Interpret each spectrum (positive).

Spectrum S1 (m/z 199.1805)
strong (>30%): 74.0968 [C4H12N+ loss of C7H11NO] 199.1806 [precursor]
medium (5-30%): 100.0758 [C5H10NO+ loss of C6H13N] 176.9807
weak (<5%): 59.0802 90.9997
Identity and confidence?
C11H23N2O+; most likely C11H22N2O as [M+H]+. No structure assigned. Likely class: Organic carbonic acids and derivatives. (p = 0.96). It comes off at 1.7 min.
Possible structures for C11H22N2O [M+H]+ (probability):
- 3-cyclohexyl-1,1-diethylurea, CCN(CC)C(=O)NC1CCCCC1 (0.21)
- none of these (0.79)

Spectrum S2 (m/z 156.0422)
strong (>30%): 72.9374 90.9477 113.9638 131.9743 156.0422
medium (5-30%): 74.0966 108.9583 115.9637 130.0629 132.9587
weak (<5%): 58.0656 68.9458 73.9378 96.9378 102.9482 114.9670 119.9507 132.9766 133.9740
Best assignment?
Not annotated. It comes off at 1.8 min.

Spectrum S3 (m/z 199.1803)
strong (>30%): 74.0967 [C4H12N+ loss of C7H11NO] 199.1803 [precursor]
medium (5-30%): 100.0756 [C5H10NO+ loss of C6H13N] 176.9809
weak (<5%): 72.0447 [C3H6NO+ loss of C8H17N] 146.9618
Which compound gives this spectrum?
C11H23N2O+; most likely C11H22N2O as [M+H]+. No structure assigned. Likely class: Organic carbonic acids and derivatives. (p = 0.93). It comes off at 2.2 min.
Possible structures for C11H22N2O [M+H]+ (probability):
- 3-cyclohexyl-1,1-diethylurea, CCN(CC)C(=O)NC1CCCCC1 (0.20)
- none of these (0.80)

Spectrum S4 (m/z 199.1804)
strong (>30%): 74.0967 [C4H12N+ loss of C7H11NO] 91.0542 [C7H7+ loss of C4H16N2O] 199.1805 [precursor]
medium (5-30%): 92.0575 100.0754 [C5H10NO+ loss of C6H13N] 146.9613 176.9807
weak (<5%): 63.0156 72.0813 [C4H10N+ loss of C7H13NO] 82.9431 83.0858 86.9109 92.8695 125.0025 128.9503 156.9992
Annotation?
C11H23N2O+; most likely C11H22N2O as [M+H]+. No structure assigned. Likely class: Organic carbonic acids and derivatives. (p = 0.92). It comes off at 2.7 min.
Possible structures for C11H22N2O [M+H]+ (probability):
- 3-cyclohexyl-1,1-diethylurea, CCN(CC)C(=O)NC1CCCCC1 (0.20)
- none of these (0.80)

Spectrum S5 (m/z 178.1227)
strong (>30%): 88.0216 119.0491 [C8H7O+ loss of C3H9N] 178.1225 [precursor]
medium (5-30%): 58.0657 [C3H8N+ loss of C8H8O] 91.0541 [C7H7+ loss of C4H9NO] 155.9749 172.9519
weak (<5%): 102.9485 120.0527 124.9539 155.0173
Which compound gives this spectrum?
Composition C11H16NO+; not identified further. (p = 1.00). It comes off at 3.0 min.
Possible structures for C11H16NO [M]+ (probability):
- trimethyl(phenacyl)azanium, C[N+](C)(C)CC(=O)c1ccccc1 (0.23)
- (3-formylphenyl)methyl-trimethylazanium, C[N+](C)(C)Cc1cccc(C=O)c1 (0.18)
- (2-formylphenyl)methyl-trimethylazanium, C[N+](C)(C)Cc1ccccc1C=O (0.17)
- (4-formylphenyl)methyl-trimethylazanium, C[N+](C)(C)Cc1ccc(C=O)cc1 (0.04)
- none of these (0.38)

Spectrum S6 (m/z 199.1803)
strong (>30%): 74.0967 [C4H12N+ loss of C7H11NO] 100.0758 [C5H10NO+ loss of C6H13N] 199.1807 [precursor]
medium (5-30%): 83.0857 [C6H11+ loss of C5H12N2O] 91.0542 [C7H7+ loss of C4H16N2O] 176.9807
weak (<5%): 72.0449 [C3H6NO+ loss of C8H17N] 84.9596 92.0578 125.0023 128.9512 135.9453 139.0751 141.9955 149.1324
Annotation?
C11H23N2O+; most likely C11H22N2O as [M+H]+. No structure assigned. Likely class: Organic carbonic acids and derivatives. (p = 0.94). It comes off at 3.3 min.
Possible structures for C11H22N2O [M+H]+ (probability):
- 3-cyclohexyl-1,1-diethylurea, CCN(CC)C(=O)NC1CCCCC1 (0.21)
- none of these (0.79)

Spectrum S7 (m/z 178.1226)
strong (>30%): 119.0492 [C8H7O+ loss of C3H9N] 178.1226 [precursor]
medium (5-30%): 58.0656 [C3H8N+ loss of C8H8O] 88.0217 91.0541 [C7H7+ loss of C4H9NO] 124.0466 132.9588 133.1013 [C10H13+ loss of CH3NO] 137.0961 [C9H13O+ loss of C2H3N] 155.9747 161.0959 [C11H13O+ loss of NH3]
weak (<5%): 84.0555 105.0695 [C8H9+ loss of C3H7NO] 135.9026 140.9514
Identity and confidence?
Composition C11H16NO+; not identified further. (p = 1.00). It comes off at 3.5 min.
Possible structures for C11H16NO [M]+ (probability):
- trimethyl(phenacyl)azanium, C[N+](C)(C)CC(=O)c1ccccc1 (0.23)
- (3-formylphenyl)methyl-trimethylazanium, C[N+](C)(C)Cc1cccc(C=O)c1 (0.18)
- (2-formylphenyl)methyl-trimethylazanium, C[N+](C)(C)Cc1ccccc1C=O (0.17)
- (4-formylphenyl)methyl-trimethylazanium, C[N+](C)(C)Cc1ccc(C=O)cc1 (0.04)
- none of these (0.38)

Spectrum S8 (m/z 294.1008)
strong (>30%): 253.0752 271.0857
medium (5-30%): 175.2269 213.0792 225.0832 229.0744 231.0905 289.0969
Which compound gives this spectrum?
Unknown. It comes off at 3.6 min.

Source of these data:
Acquired on: Q Exactive
Study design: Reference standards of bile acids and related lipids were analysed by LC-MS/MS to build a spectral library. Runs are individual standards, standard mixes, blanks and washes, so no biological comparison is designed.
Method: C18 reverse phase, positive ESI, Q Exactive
Run type: standard
Data set: ONR Primary Bile acids
